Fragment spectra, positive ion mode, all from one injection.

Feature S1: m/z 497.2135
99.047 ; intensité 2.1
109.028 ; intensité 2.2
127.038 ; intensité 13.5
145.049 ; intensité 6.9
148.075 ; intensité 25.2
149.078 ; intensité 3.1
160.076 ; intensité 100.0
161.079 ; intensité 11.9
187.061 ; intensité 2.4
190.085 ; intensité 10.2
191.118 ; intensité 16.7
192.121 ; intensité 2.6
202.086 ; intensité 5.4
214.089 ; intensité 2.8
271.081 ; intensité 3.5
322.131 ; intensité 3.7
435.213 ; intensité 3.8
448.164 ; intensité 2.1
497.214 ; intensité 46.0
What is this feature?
Ion C23H33N2O10+, likely [M+H]+ of C23H32N2O10; structure open. Class: Saccharolipids. RT 85 s.
Possible structures for C23H32N2O10 [M+H]+ (probability): CNCCc1c[nH]c2ccc(OC3OC(COC(=O)CC(C)(O)CC(=O)O)C(O)C(O)C3O)cc12 (in silico): 0.18; not listed: 0.82
Assigned peaks: 127.038 = C6H7O3+; 145.049 = C6H9O4+; 148.075 = C9H10NO+; 160.076 = C10H10NO+; 191.118 = C11H15N2O+; 202.086 = C12H12NO2+; 497.214 = C23H33N2O10+ precursor

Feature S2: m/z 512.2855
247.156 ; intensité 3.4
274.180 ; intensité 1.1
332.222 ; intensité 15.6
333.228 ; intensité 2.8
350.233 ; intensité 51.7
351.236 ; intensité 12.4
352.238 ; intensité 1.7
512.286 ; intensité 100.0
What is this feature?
Ion C26H42NO9+, likely [M+H]+ of C26H41NO9; structure open. RT 88 s.
Assigned peaks: 332.222 = C20H30NO3+; 350.233 = C20H32NO4+; 512.286 = C26H42NO9+ precursor

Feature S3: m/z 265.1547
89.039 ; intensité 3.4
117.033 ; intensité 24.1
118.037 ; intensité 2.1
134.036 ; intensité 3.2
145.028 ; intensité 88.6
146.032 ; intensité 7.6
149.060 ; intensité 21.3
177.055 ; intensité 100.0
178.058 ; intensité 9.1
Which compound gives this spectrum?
Feruloylputrescine, C14H20N2O3, [M+H]+, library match (level 2). SMILES COc1cc(C=CC(=O)NCCCCN)ccc1O. RT 99 s.
Assigned peaks: 89.039 = C7H5+; 117.033 = C8H5O+; 145.028 = C9H5O2+; 149.060 = C9H9O2+ (piece *C=Cc1ccc(O)c(OC)c1); 177.055 = C10H9O3+ feruloyl acylium

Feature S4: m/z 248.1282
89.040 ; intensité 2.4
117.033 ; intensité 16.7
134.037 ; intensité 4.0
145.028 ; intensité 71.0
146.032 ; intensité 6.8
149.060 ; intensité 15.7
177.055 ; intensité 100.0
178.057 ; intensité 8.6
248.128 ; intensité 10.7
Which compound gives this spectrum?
The ion is C14H18NO3+. Class: Cinnamic acids and derivatives. RT 101 s.
Assigned peaks: 117.033 = C8H5O+; 145.028 = C9H5O2+; 149.060 = C9H9O2+ (loss of C5H9NO); 177.055 = C10H9O3+ (loss of C4H9N); 248.128 = C14H18NO3+ precursor

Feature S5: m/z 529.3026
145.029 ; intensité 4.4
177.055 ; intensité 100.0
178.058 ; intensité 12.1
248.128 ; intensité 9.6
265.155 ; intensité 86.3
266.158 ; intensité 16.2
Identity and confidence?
The ion is C28H41N4O6+. RT 101 s.
Assigned peaks: 145.029 = C9H5O2+; 177.055 = C10H9O3+; 248.128 = C14H18NO3+; 265.155 = C14H21N2O3+

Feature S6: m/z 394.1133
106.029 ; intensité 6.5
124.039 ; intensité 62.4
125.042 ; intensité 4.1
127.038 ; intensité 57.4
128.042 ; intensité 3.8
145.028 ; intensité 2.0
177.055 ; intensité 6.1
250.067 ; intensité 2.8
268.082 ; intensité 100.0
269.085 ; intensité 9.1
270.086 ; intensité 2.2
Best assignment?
Ion C18H20NO9+, likely [M+H]+ of C18H19NO9; structure open. RT 103 s.
Possible structures for C18H19NO9 [M+H]+ (probability): Cc1occc(=O)c1OC1OC(COC(=O)c2cccnc2)C(O)C(O)C1O (in silico): 0.23; not listed: 0.77
Assigned peaks: 106.029 = C6H4NO+; 124.039 = C6H6NO2+; 127.038 = C6H7O3+; 177.055 = C10H9O3+; 268.082 = C12H14NO6+

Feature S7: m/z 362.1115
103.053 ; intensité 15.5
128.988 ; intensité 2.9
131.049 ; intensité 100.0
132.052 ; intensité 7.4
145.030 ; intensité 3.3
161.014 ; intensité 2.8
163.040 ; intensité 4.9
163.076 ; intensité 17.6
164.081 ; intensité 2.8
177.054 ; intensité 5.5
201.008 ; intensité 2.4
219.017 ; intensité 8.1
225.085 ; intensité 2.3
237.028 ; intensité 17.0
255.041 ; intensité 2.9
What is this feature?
No confident match or formula. RT 108 s.

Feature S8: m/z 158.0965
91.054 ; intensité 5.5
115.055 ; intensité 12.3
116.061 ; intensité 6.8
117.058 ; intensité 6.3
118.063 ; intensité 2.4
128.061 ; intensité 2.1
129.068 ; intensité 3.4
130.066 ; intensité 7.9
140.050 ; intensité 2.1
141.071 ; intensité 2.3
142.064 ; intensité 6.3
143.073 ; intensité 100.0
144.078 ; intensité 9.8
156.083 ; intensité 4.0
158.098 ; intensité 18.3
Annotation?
The ion is C11H12N+. Possibly formed in the source. RT 108 s.
Assigned peaks: 91.054 = C7H7+ (loss of C4H5N); 143.073 = C10H9N+•; 158.098 = C11H12N+ precursor

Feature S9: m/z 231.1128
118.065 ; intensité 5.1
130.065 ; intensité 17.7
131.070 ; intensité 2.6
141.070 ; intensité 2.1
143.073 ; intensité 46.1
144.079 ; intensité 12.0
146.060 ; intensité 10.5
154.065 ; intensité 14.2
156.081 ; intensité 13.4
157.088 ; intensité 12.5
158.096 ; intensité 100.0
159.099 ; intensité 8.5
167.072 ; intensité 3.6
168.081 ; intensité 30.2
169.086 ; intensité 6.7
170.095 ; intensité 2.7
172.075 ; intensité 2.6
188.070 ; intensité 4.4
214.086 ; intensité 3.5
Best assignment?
Tetrahydroharman-3-carboxylic acid, C13H14N2O2, [M+H]+, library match (level 2). SMILES c12ccccc1c1c([nH]2)C(C)NC(C(=O)O)C1. RT 109 s.
Assigned peaks: 118.065 = C8H8N+; 130.065 = C9H8N+ indolylmethyl (quinolinium); 143.073 = C10H9N+•; 146.060 = C9H8NO+ (loss of C4H7NO); 154.065 = C11H8N+ (loss of C2H7NO2); 156.081 = C11H10N+ (loss of C2H5NO2); 157.088 = C11H11N+•; 158.096 = C11H12N+ (loss of C2H3NO2); 168.081 = C12H10N+ (loss of CH5NO2); 188.070 = C11H10NO2+ (loss of C2H5N); 214.086 = C13H12NO2+ (loss of NH3)

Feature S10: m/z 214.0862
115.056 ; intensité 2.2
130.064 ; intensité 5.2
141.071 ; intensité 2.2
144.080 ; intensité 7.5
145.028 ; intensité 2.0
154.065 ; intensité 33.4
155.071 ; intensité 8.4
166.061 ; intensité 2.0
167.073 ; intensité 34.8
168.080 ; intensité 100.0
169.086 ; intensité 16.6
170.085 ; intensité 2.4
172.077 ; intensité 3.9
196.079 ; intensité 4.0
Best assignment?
Ion C13H12NO2+, likely [M+H]+ of C13H11NO2; structure open. RT 111 s.
Possible structures for C13H11NO2 [M+H]+ (probability): 5-(1H-indol-3-yl)penta-2,4-dienoic acid, O=C(O)C=CC=Cc1c[nH]c2ccccc12: 0.07; 2-(3H-pyrrolo[1,2-a]indol-3-yl)acetic acid, O=C(O)CC1C=Cn2c1cc1ccccc12: 0.05; not listed: 0.88
Assigned peaks: 144.080 = C10H10N+ (loss of C3H2O2); 154.065 = C11H8N+ (loss of C2H4O2); 167.073 = C12H9N+•; 168.080 = C12H10N+ (loss of CH2O2)

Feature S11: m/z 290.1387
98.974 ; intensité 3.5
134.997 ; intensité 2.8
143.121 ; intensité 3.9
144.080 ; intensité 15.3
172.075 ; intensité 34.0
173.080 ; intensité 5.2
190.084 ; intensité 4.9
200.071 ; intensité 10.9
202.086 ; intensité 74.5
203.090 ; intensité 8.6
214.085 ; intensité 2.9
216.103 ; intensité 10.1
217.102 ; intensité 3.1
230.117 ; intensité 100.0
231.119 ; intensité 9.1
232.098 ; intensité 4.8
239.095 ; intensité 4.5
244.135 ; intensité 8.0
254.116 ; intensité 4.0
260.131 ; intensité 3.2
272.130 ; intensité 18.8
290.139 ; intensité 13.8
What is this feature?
Ion C16H20NO4+, likely [M+H]+ of C16H19NO4; structure open. RT 115 s.
Assigned peaks: 144.080 = C10H10N+; 172.075 = C11H10NO+; 200.071 = C12H10NO2+ (loss of C4H10O2); 202.086 = C12H12NO2+ (loss of C4H8O2); 230.117 = C14H16NO2+ (loss of C2H4O2); 290.139 = C16H20NO4+ precursor

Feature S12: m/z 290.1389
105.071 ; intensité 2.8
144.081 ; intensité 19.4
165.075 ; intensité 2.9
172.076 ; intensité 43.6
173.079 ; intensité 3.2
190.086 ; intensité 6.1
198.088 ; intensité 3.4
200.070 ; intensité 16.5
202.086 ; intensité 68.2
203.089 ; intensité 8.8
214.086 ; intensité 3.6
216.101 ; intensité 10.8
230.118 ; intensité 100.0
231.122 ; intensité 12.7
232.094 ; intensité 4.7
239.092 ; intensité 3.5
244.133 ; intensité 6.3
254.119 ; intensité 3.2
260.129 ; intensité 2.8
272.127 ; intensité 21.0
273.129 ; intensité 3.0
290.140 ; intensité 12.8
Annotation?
Ion C16H20NO4+, likely [M+H]+ of C16H19NO4; structure open. RT 116 s.
Assigned peaks: 144.081 = C10H10N+; 172.076 = C11H10NO+; 190.086 = C11H12NO2+; 200.070 = C12H10NO2+ (loss of C4H10O2); 202.086 = C12H12NO2+ (loss of C4H8O2); 216.101 = C13H14NO2+ (loss of C3H6O2); 230.118 = C14H16NO2+ (loss of C2H4O2); 244.133 = C15H18NO2+ (loss of CH2O2); 272.127 = C16H18NO3+ (loss of H2O); 290.140 = C16H20NO4+ precursor

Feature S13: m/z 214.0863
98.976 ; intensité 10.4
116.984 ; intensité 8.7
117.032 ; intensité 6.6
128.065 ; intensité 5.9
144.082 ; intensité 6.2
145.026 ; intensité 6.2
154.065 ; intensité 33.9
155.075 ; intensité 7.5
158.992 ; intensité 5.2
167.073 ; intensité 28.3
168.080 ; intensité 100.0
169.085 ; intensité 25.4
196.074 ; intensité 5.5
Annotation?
The ion is C13H12NO2+. This ion alone may not settle the call. RT 116 s.
Assigned peaks: 154.065 = C11H8N+ (loss of C2H4O2); 167.073 = C12H9N+•; 168.080 = C12H10N+ (loss of CH2O2)

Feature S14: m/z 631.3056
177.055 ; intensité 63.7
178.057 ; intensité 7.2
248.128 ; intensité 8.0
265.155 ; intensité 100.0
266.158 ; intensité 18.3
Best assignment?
Unknown. RT 121 s.

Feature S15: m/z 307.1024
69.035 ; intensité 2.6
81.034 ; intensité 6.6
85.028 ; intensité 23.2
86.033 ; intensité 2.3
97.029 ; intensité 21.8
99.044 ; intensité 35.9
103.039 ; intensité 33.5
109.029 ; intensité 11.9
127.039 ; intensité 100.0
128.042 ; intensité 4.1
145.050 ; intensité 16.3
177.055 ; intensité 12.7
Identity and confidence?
The ion is C12H19O9+. RT 122 s.
Assigned peaks: 81.034 = C5H5O+; 85.028 = C4H5O2+; 97.029 = C5H5O2+; 99.044 = C5H7O2+; 103.039 = C4H7O3+; 109.029 = C6H5O2+; 127.039 = C6H7O3+; 145.050 = C6H9O4+; 177.055 = C10H9O3+

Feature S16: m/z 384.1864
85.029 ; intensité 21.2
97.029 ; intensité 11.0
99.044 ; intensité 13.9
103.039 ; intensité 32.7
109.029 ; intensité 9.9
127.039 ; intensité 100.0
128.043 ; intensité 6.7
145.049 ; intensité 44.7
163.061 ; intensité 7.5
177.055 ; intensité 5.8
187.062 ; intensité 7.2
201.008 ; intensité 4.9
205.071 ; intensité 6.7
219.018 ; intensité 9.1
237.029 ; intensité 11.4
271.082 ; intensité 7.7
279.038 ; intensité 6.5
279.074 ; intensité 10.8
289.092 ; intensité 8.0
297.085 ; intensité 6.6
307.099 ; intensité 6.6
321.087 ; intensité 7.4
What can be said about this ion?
Ion C15H30NO10+, likely [M+NH4]+ of C15H26O10; structure open. RT 123 s.
Possible structures for C15H26O10 [M+NH4]+ (probability): CC(C)OC1OC(COC(=O)CC(C)(O)CC(=O)O)C(O)C(O)C1O: 0.11; CC(C)OC1OC(CO)C(OC(=O)CC(C)(O)CC(=O)O)C(O)C1O: 0.07; not listed: 0.82
Assigned peaks: 85.029 = C4H5O2+; 97.029 = C5H5O2+; 99.044 = C5H7O2+; 103.039 = C4H7O3+; 109.029 = C6H5O2+; 127.039 = C6H7O3+; 145.049 = C6H9O4+; 163.061 = C6H11O5+; 177.055 = C10H9O3+; 205.071 = C8H13O6+; 271.082 = C12H15O7+; 289.092 = C12H17O8+ (loss of C3H13NO2)

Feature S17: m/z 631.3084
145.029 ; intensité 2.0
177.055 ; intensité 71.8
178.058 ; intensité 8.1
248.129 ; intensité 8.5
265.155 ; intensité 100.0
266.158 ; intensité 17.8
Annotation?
No annotation. RT 126 s.

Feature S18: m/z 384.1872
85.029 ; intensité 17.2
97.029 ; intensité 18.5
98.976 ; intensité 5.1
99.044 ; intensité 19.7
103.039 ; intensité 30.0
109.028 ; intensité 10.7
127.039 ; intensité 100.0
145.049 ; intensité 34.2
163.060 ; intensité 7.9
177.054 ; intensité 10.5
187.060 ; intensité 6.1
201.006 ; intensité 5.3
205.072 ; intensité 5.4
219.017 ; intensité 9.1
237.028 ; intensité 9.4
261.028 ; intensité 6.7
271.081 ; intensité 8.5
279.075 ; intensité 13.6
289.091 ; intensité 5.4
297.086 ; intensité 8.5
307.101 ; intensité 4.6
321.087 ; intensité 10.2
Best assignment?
Ion C15H30NO10+, likely [M+NH4]+ of C15H26O10; structure open. Class: Saccharolipids. RT 127 s.
Possible structures for C15H26O10 [M+NH4]+ (probability): CC(C)OC1OC(COC(=O)CC(C)(O)CC(=O)O)C(O)C(O)C1O: 0.11; CC(C)OC1OC(CO)C(OC(=O)CC(C)(O)CC(=O)O)C(O)C1O: 0.07; not listed: 0.82
Assigned peaks: 85.029 = C4H5O2+; 97.029 = C5H5O2+; 99.044 = C5H7O2+; 103.039 = C4H7O3+; 109.028 = C6H5O2+; 127.039 = C6H7O3+; 145.049 = C6H9O4+; 163.060 = C6H11O5+; 177.054 = C10H9O3+; 187.060 = C8H11O5+; 271.081 = C12H15O7+; 289.091 = C12H17O8+ (loss of C3H13NO2)

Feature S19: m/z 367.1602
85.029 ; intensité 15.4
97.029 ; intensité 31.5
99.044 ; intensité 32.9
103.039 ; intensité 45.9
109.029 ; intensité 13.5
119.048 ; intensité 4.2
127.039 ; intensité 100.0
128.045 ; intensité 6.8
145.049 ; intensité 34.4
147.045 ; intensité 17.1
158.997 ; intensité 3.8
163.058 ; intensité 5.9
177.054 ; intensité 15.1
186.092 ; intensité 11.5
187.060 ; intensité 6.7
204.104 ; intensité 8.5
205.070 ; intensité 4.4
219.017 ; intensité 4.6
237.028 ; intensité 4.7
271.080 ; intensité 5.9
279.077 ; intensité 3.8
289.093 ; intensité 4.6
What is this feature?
Ion C15H27O10+, likely [M+H]+ of C15H26O10; structure open. RT 128 s.
Possible structures for C15H26O10 [M+H]+ (probability): CC(C)OC1OC(COC(=O)CC(C)(O)CC(=O)O)C(O)C(O)C1O: 0.11; CC(C)OC1OC(CO)C(OC(=O)CC(C)(O)CC(=O)O)C(O)C1O: 0.03; not listed: 0.86
Assigned peaks: 85.029 = C4H5O2+; 97.029 = C5H5O2+; 99.044 = C5H7O2+; 103.039 = C4H7O3+; 109.029 = C6H5O2+; 119.048 = C8H7O+; 127.039 = C6H7O3+; 145.049 = C6H9O4+; 147.045 = C9H7O2+; 177.054 = C10H9O3+; 187.060 = C8H11O5+; 205.070 = C8H13O6+; 271.080 = C12H15O7+ (loss of C3H12O3)

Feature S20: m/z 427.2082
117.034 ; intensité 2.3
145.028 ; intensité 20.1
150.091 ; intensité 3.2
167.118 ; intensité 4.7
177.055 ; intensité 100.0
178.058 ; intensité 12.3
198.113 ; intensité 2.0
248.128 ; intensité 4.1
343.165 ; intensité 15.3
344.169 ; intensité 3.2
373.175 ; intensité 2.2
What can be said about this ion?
Ion C20H31N2O8+, likely [M+H]+ of C20H30N2O8; structure open. RT 129 s.
Possible structures for C20H30N2O8 [M+H]+ (probability): COc1cc(C=CC(=O)NCCCCNCC(=O)C(O)C(O)C(O)CO)ccc1O (in silico): 0.21; not listed: 0.79
Assigned peaks: 145.028 = C9H5O2+; 167.118 = C9H15N2O+; 177.055 = C10H9O3+; 248.128 = C14H18NO3+; 343.165 = C19H23N2O4+ (loss of CH8O4)

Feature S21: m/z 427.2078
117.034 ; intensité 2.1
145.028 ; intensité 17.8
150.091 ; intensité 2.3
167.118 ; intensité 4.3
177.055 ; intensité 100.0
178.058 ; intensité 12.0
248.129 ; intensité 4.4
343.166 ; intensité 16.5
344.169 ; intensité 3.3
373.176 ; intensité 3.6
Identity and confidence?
Ion C20H31N2O8+, likely [M+H]+ of C20H30N2O8; structure open. RT 131 s.
Possible structures for C20H30N2O8 [M+H]+ (probability): COc1cc(C=CC(=O)NCCCCNCC(=O)C(O)C(O)C(O)CO)ccc1O (in silico): 0.21; not listed: 0.79
Assigned peaks: 145.028 = C9H5O2+; 167.118 = C9H15N2O+; 177.055 = C10H9O3+; 248.129 = C14H18NO3+; 343.166 = C19H23N2O4+ (loss of CH8O4)

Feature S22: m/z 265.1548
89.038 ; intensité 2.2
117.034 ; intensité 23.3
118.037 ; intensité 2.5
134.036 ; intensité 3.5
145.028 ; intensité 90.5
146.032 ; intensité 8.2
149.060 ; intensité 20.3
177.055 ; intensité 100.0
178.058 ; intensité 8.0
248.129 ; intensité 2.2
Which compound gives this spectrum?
[M+H]+ of Feruloylputrescine (C14H20N2O3); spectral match. COc1cc(C=CC(=O)NCCCCN)ccc1O. RT 132 s.
Assigned peaks: 89.038 = C7H5+; 117.034 = C8H5O+; 145.028 = C9H5O2+; 149.060 = C9H9O2+ (piece *C=Cc1ccc(O)c(OC)c1); 177.055 = C10H9O3+ feruloyl acylium

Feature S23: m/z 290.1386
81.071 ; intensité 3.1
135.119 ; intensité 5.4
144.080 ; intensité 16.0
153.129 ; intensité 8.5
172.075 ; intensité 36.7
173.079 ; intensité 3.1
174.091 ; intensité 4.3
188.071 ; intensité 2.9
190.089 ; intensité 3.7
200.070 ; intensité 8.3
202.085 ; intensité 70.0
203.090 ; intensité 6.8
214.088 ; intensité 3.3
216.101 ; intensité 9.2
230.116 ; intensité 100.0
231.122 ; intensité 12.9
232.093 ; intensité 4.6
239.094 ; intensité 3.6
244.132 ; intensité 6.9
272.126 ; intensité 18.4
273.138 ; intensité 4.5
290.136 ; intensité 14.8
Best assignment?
Ion C16H20NO4+, likely [M+H]+ of C16H19NO4; structure open. Class: Quinolines and derivatives. RT 137 s.
Assigned peaks: 172.075 = C11H10NO+; 174.091 = C11H12NO+; 200.070 = C12H10NO2+ (loss of C4H10O2); 202.085 = C12H12NO2+ (loss of C4H8O2); 216.101 = C13H14NO2+ (loss of C3H6O2); 230.116 = C14H16NO2+ (loss of C2H4O2); 244.132 = C15H18NO2+ (loss of CH2O2); 290.136 = C16H20NO4+ precursor

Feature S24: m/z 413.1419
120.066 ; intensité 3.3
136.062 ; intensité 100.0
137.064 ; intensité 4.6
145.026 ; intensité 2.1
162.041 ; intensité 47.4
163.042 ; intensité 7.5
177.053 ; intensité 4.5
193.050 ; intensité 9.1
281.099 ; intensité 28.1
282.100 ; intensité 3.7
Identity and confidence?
[M+H]+, C15H20N6O8, C(C)(O)C(NC(=O)Nc1ncnc2c1ncn2C1OC(CO)C(O)C1O)C(=O)O, N6-Threonylcarbamoyladenosine [level 2]. RT 145 s.
Assigned peaks: 120.066 = C4H10NO3+ (piece *NC(C(=O)O)C(C)O); 136.062 = C5H6N5+ protonated adenine; 162.041 = C6H4N5O+; 281.099 = C10H13N6O4+ (piece *n1cnc2c(NC(=O)NC(C(=O)O)C(C)O)ncnc21)

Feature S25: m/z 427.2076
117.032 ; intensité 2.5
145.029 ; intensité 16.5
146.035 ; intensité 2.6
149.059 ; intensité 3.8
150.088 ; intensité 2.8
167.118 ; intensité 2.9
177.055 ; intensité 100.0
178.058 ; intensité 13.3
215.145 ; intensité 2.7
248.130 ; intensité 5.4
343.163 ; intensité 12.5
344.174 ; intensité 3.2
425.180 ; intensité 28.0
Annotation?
Ion C20H31N2O8+, likely [M+H]+ of C20H30N2O8; structure open. RT 150 s.
Possible structures for C20H30N2O8 [M+H]+ (probability): COc1cc(C=CC(=O)NCCCCNCC(=O)C(O)C(O)C(O)CO)ccc1O (in silico): 0.18; not listed: 0.82
Assigned peaks: 145.029 = C9H5O2+; 177.055 = C10H9O3+; 343.163 = C16H25NO7+•

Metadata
Source given for the study: food metagenome
Acquired on: maXis
Sample: extract: ethanol; method: dilution 1x; material: polluted orange inner piece (proximal to pollution on outer skin); treatment: raw
Dataset: GFOP - Food - Plate16 fruit/veg
Accession: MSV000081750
